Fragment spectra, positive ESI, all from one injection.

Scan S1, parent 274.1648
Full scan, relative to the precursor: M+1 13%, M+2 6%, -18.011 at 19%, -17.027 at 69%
239.1273  100% "C13H19O4+ loss of H2O + NH3", 193.1218  88% "C12H17O2+ loss of CH7NO3", 211.1335  58%, 221.1165  53% "C13H17O3+ loss of 2 H2O + NH3", 113.0604  47% "C6H9O2+ loss of C7H15NO3", 111.0802  42% "C7H11O+ loss of C6H13NO4", 169.1234  41%
What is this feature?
C13H24NO5+; most likely C13H20O5 as [M+NH4]+. No structure assigned. Confidence 0.94. tR 27.4 min. CE 30.
Chance of each structure for C13H20O5 [M+NH4]+: CC1CC(C)(C2OC(=O)C(C)C(O)C2C)OC1=O: 0.19 | CC(=O)C1(C)CC2(O)CC(C)(C(C)=O)OC2(C)O1: 0.08 | other: 0.73

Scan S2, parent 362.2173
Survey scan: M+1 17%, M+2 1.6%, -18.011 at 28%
99.0439  100% "C5H7O2+", 97.0647  81% "C6H9O+", 113.0596  50% "C6H9O2+", 104.9919  50%, 101.0596  44% "C5H9O2+", 115.0749  35% "C6H11O2+", 74.0964  32%, 111.0803  30% "C7H11O+", 88.1119  30%, 157.0856  25% "C8H13O3+"
Best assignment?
Best ion formula, uncertain: C17H32NO7+. Confidence 0.59. tR 27.4 min. CE 30.

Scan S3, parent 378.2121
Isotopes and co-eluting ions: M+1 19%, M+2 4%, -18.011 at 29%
99.0438  100% "C5H7O2+", 97.0645  87% "C6H9O+", 57.0334  50% "C3H5O+", 113.0594  47% "C6H9O2+", 74.0963  43%, 101.0595  42% "C5H9O2+", 115.0751  38% "C6H11O2+", 123.0802  37% "C8H11O+", 71.0490  32% "C4H7O+", 85.0647  32% "C5H9O+"
Annotation?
Composition C17H32NO8+; not identified further. Confidence 0.91. tR 27.4 min. CE 30.

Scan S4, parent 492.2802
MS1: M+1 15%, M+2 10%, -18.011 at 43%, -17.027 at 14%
97.0643  100% "C6H9O+", 88.1123  86%, 113.0597  83% "C6H9O2+", 99.0441  82% "C5H7O2+", 101.0592  68% "C5H9O2+"
What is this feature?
Level 4: C23H42NO10+. tR 27.5 min. CE 30.

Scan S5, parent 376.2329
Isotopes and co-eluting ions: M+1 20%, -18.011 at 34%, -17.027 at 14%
99.0440  100% "C5H7O2+", 97.0649  94% "C6H9O+", 88.1120  89% "C5H14N+", 113.0598  87% "C6H9O2+", 157.0858  59% "C8H13O3+", 169.0848  54% "C9H13O3+", 56.9638  49%, 312.0721  47%, 102.1274  47% "C6H16N+"
What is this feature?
Best ion formula, uncertain: C18H34NO7+. Confidence 0.71. tR 27.4 min. CE 30.

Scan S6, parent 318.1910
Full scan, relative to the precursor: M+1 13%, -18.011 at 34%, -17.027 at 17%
99.0438  100% "C5H7O2+", 97.0645  73% "C6H9O+", 115.0750  50% "C6H11O2+", 101.0595  46% "C5H9O2+", 113.0594  42% "C6H9O2+", 157.0857  41% "C8H13O3+ loss of C7H15NO3", 123.0802  32% "C8H11O+ loss of C7H17NO5", 137.0961  21% "C9H13O+ loss of C6H15NO5", 95.0854  19% "C7H11+", 109.0646  16% "C7H9O+"
Annotation?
Composition C15H28NO6+; not identified further. Confidence 0.94. tR 27.3 min. CE 30.

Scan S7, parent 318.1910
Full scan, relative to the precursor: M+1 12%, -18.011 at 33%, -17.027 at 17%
99.0439  100% "C5H7O2+", 97.0646  81% "C6H9O+", 115.0751  53% "C6H11O2+", 101.0595  46% "C5H9O2+", 113.0595  44% "C6H9O2+", 157.0859  41% "C8H13O3+ loss of C7H15NO3", 123.0802  30% "C8H11O+ loss of C7H17NO5", 95.0854  23% "C7H11+", 137.0958  16% "C9H13O+ loss of C6H15NO5", 109.0646  15% "C7H9O+"
Best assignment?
Composition C15H28NO6+; not identified further. Confidence 0.94. tR 27.6 min. CE 30.

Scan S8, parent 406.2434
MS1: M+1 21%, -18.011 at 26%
88.1119  100%, 97.0645  62% "C6H9O+", 99.0437  47% "C5H7O2+", 113.0595  40% "C6H9O2+", 123.0805  35% "C8H11O+", 101.0594  35% "C5H9O2+", 169.0858  35% "C9H13O3+", 59.0603  31%, 115.0751  31% "C6H11O2+", 111.0802  27% "C7H11O+"
Best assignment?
Best ion formula, uncertain: C19H36NO8+. Confidence 0.76. tR 27.4 min. CE 30.

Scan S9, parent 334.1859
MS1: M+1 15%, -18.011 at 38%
97.0646  100% "C6H9O+", 101.0595  95% "C5H9O2+", 113.0595  69% "C6H9O2+", 111.0803  37% "C7H11O+", 99.0443  25% "C5H7O2+", 171.1029  23%, 57.0335  23% "C3H5O+", 112.9974  22%
What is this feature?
Composition C15H28NO7+; not identified further. Confidence 0.97. tR 27.5 min. CE 30.

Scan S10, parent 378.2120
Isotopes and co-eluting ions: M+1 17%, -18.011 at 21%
99.0440  100% "C5H7O2+", 97.0646  89% "C6H9O+", 57.0335  52% "C3H5O+", 74.0963  48%, 113.0595  46% "C6H9O2+", 115.0750  43% "C6H11O2+", 101.0594  42% "C5H9O2+", 123.0804  34% "C8H11O+", 85.0647  32% "C5H9O+", 71.0492  30% "C4H7O+"
What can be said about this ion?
Composition C17H32NO8+; not identified further. Confidence 0.91. tR 27.5 min. CE 30.

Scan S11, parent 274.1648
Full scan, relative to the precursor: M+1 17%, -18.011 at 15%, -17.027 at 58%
193.1222  100% "C12H17O2+ loss of CH7NO3", 239.1269  100% "C13H19O4+ loss of H2O + NH3", 221.1165  69% "C13H17O3+ loss of 2 H2O + NH3", 113.0599  68% "C6H9O2+ loss of C7H15NO3", 199.1227  44%, 110.9927  43%, 154.1026  43%, 109.0643  42% "C7H9O+ loss of C6H15NO4"
Which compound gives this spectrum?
C13H24NO5+; most likely C13H20O5 as [M+NH4]+. No structure assigned. Confidence 0.92. tR 27.3 min. CE 30.

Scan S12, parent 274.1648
239.1282  100% "C13H19O4+ loss of H2O + NH3", 193.1223  82% "C12H17O2+ loss of CH7NO3", 211.1328  70% "C12H19O3+ loss of CH5NO2", 221.1181  66%, 155.1056  55% "C9H15O2+ loss of C4H9NO3", 119.0207  48%, 89.8699  44%
What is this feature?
Composition C13H24NO5+; not identified further. Confidence 1.00. tR 27.5 min. CE 30.

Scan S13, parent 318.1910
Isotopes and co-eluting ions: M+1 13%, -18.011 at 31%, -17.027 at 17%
99.0439  100% "C5H7O2+", 97.0646  83% "C6H9O+", 115.0751  61% "C6H11O2+", 101.0595  52% "C5H9O2+", 113.0596  52% "C6H9O2+", 157.0856  46% "C8H13O3+ loss of C7H15NO3", 123.0802  43% "C8H11O+ loss of C7H17NO5", 95.0853  27% "C7H11+", 111.0802  17% "C7H11O+", 74.0964  16%
Which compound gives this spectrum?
Composition C15H28NO6+; not identified further. Confidence 0.94. tR 27.5 min. CE 30.

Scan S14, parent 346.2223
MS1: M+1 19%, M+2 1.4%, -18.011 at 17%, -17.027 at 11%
97.0650  100% "C6H9O+", 88.1118  98% "C5H14N+", 115.0749  80% "C6H11O2+", 273.2370  76%
Best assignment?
Composition C17H32NO6+; not identified further. Confidence 0.92. tR 27.4 min. CE 30.

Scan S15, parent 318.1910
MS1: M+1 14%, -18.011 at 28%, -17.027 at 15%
99.0439  100% "C5H7O2+", 97.0646  81% "C6H9O+", 115.0750  53% "C6H11O2+", 113.0595  50% "C6H9O2+", 101.0595  46% "C5H9O2+", 157.0857  41% "C8H13O3+ loss of C7H15NO3", 123.0803  31% "C8H11O+ loss of C7H17NO5", 95.0854  26% "C7H11+", 137.0959  19% "C9H13O+ loss of C6H15NO5", 111.0802  15% "C7H11O+"
Which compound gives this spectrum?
Composition C15H28NO6+; not identified further. Confidence 0.98. tR 27.4 min. CE 30.

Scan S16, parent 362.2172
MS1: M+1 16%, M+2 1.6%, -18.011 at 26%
99.0438  100% "C5H7O2+", 97.0646  86% "C6H9O+", 113.0594  58% "C6H9O2+", 101.0595  52% "C5H9O2+", 104.9921  48%, 74.0963  40%, 115.0749  38% "C6H11O2+", 88.1119  31%, 123.0804  29% "C8H11O+", 111.0800  29% "C7H11O+"
Identity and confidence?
Composition C17H32NO7+; not identified further. Confidence 0.98. tR 27.5 min. CE 30.

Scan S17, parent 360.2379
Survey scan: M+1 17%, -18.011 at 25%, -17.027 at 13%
99.0440  100% "C5H7O2+", 88.1120  100% "C5H14N+", 97.0645  85% "C6H9O+", 95.0857  72% "C7H11+", 121.9355  56%
What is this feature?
Composition C18H34NO6+; not identified further. Confidence 0.91. tR 27.3 min. CE 30.

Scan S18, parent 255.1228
123.0807  100% "C8H11O+ loss of C5H8O4", 111.0438  94% "C6H7O2+ loss of C7H12O3", 195.1398  63%, 198.0174  62%
What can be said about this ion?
Composition C13H19O5+; not identified further. This ion alone may not settle the call. Confidence 0.93. tR 27.6 min. CE 30.

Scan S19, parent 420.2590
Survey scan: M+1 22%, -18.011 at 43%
113.0597  100% "C6H9O2+", 99.0440  98% "C5H7O2+", 60.0806  95% "C3H10N+", 225.2723  88%
Which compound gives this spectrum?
Composition C20H38NO8+; not identified further. Confidence 0.93. tR 27.4 min. CE 30.

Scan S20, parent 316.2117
111.0436  100% "C6H7O2+", 88.1124  67% "C5H14N+", 95.0841  51%, 103.8604  45%
Best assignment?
Composition C16H30NO5+; not identified further. Confidence 0.96. tR 27.3 min. CE 30.

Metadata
Sample origin: Caenorhabditis elegans
Instrument: Thermo Orbitrap ID-X Tribrid
Material: whole worms (day 1 adults)
Genotype: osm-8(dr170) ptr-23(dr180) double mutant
Time: day 1 adult
Medium: NGM plates with OP50, 51 mM NaCl
Method: positive mode lipidomics, C18
Sample: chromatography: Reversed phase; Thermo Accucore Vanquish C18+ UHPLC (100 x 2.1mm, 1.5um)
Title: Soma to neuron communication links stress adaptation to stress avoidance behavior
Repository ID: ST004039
